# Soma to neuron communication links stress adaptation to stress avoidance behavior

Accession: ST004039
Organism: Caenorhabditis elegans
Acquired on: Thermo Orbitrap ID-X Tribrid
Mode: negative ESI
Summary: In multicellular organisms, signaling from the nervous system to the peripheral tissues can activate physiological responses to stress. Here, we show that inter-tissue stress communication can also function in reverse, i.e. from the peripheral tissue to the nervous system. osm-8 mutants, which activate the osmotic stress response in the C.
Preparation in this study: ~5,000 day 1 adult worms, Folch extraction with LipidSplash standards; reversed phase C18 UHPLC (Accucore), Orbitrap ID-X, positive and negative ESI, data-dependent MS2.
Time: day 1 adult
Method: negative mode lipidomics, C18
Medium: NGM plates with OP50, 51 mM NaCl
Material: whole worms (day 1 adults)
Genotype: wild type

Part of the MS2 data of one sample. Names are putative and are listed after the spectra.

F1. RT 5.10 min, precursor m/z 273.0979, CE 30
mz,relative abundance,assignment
57.035,227,C3H5O-
59.014,843,C2H3O2-
75.930,215,
87.009,500,C3H3O3-
99.046,194,C5H7O2-
113.061,216,C6H9O2-
169.087,252,C9H13O3-
213.076,999,C10H13O5-
273.098,554,precursor
F2. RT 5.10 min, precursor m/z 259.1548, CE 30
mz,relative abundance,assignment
54.987,148,
57.035,284,C3H5O-
59.014,687,C2H3O2-
73.030,152,C3H5O2-
87.008,999,C3H3O3-
119.104,151,
244.900,137,
259.156,493,precursor
F3. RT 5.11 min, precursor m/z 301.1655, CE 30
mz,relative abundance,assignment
59.014,999,C2H3O2-
87.009,442,C3H3O3-
100.103,223,
215.117,238,
301.166,543,precursor
F4. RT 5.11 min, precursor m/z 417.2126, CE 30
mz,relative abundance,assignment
59.014,999,C2H3O2-
87.009,87,C3H3O3-
172.822,45,
291.043,42,
357.191,49,C18H29O7-
F5. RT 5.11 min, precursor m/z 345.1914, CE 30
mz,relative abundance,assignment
59.014,999,C2H3O2-
79.021,165,
87.009,372,C3H3O3-
97.066,220,C6H9O-
104.870,151,
F6. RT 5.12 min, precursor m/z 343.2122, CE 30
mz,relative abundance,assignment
59.014,999,C2H3O2-
112.113,265,
113.061,271,C6H9O2-
198.982,247,
F7. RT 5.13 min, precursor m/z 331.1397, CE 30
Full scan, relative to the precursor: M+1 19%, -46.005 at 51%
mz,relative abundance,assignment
54.074,92,
59.014,999,C2H3O2-
82.046,85,
87.009,159,C3H3O3-
93.034,89,C6H5O-
271.119,135,C13H19O6-
275.720,90,
307.273,87,
325.665,84,
F8. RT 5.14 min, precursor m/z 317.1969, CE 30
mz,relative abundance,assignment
57.035,309,C3H5O-
59.014,999,C2H3O2-
87.009,355,C3H3O3-
97.066,154,C6H9O-
99.046,651,C5H7O2-
171.858,141,
240.246,151,
257.141,169,
262.833,152,
F9. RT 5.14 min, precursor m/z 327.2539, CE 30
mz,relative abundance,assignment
59.014,399,C2H3O2-
125.010,215,
309.244,274,C19H33O3-
312.106,203,
327.256,999,precursor
F10. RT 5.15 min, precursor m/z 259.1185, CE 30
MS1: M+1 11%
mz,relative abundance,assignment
57.035,145,C3H5O-
59.014,446,C2H3O2-
63.986,110,
87.008,934,C3H3O3-
90.040,146,
99.045,224,C5H7O2-
126.018,119,
259.119,999,precursor
F11. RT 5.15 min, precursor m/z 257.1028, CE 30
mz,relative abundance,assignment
73.030,394,C3H5O2-
83.051,471,C5H7O-
87.009,544,C3H3O3-
153.093,507,C9H13O2-
155.072,553,C8H11O3-
163.939,346,
213.114,359,
226.065,357,
239.089,407,
239.163,356,
257.104,999,precursor
F12. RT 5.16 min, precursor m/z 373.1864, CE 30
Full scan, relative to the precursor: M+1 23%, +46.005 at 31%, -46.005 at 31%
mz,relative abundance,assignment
59.014,999,C2H3O2-
87.009,211,C3H3O3-
286.128,125,
334.896,128,
369.313,127,
F13. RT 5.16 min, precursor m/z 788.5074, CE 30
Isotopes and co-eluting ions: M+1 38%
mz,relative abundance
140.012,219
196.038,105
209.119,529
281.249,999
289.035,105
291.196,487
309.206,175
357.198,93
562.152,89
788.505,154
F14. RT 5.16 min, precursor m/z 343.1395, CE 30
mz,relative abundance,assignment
59.014,999,C2H3O2-
73.030,319,C3H5O2-
87.009,464,C3H3O3-
143.848,286,
F15. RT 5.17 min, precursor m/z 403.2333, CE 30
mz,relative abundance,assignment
52.951,229,
57.035,323,C3H5O-
59.014,999,C2H3O2-
99.045,247,C5H7O2-
115.929,248,
170.084,210,
281.954,239,
307.268,280,
F16. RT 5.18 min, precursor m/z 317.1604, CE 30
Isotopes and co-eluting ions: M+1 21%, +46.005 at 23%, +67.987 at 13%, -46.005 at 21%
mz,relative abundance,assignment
51.027,191,
57.034,245,C3H5O-
59.014,999,C2H3O2-
87.009,335,C3H3O3-
95.050,195,C6H7O-
99.045,884,C5H7O2-
113.061,232,C6H9O2-
119.022,191,
257.139,259,C13H21O5-
257.246,198,
317.161,539,precursor
F17. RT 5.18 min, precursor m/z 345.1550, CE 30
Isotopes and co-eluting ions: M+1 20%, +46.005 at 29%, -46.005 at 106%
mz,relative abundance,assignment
59.014,999,C2H3O2-
87.009,183,C3H3O3-
113.061,166,C6H9O2-
345.156,292,precursor
F18. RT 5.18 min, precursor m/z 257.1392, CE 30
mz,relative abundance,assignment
57.034,343,C3H5O-
59.014,536,C2H3O2-
87.009,620,C3H3O3-
97.067,405,C6H9O-
153.093,644,C9H13O2-
155.072,419,C8H11O3-
196.996,321,
215.094,384,
257.140,999,precursor
F19. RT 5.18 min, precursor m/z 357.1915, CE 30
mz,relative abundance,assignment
59.014,999,C2H3O2-
87.009,399,C3H3O3-
143.072,689,C7H11O3-
F20. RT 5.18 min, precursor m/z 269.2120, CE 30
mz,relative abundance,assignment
57.034,111,C3H5O-
63.060,109,
72.993,200,C2HO3-
241.832,115,
269.212,999,precursor

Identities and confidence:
F1 (273.0979): Composition C12H17O7-; not identified further.
F2 (259.1548): Composition C13H23O5-; not identified further.
F3 (301.1655): Composition C15H25O6-; not identified further.
F4 (417.2126): Composition C20H33O9-; not identified further.
F5 (345.1914): Composition C17H29O7-; not identified further.
F6 (343.2122): Composition C18H31O6-; not identified further.
F7 (331.1397): Composition C15H23O8-; not identified further.
F8 (317.1969): Composition C16H29O6-; not identified further.
F9 (327.2539): Composition C19H35O4-; not identified further.
F10 (259.1185): Composition C12H19O6-; not identified further.
F11 (257.1028): Composition C12H17O6-; not identified further.
F12 (373.1864): Composition C18H29O8-; not identified further.
F13 (788.5074): Unassigned.
F14 (343.1395): Composition C16H23O8-; not identified further.
F15 (403.2333): Composition C20H35O8-; not identified further.
F16 (317.1604): Composition C15H25O7-; not identified further.
F17 (345.1550): Composition C16H25O8-; not identified further.
F18 (257.1392): Composition C13H21O5-; not identified further.
F19 (357.1915): Composition C18H29O7-; not identified further.
F20 (269.2120): Composition C16H29O3-; not identified further.
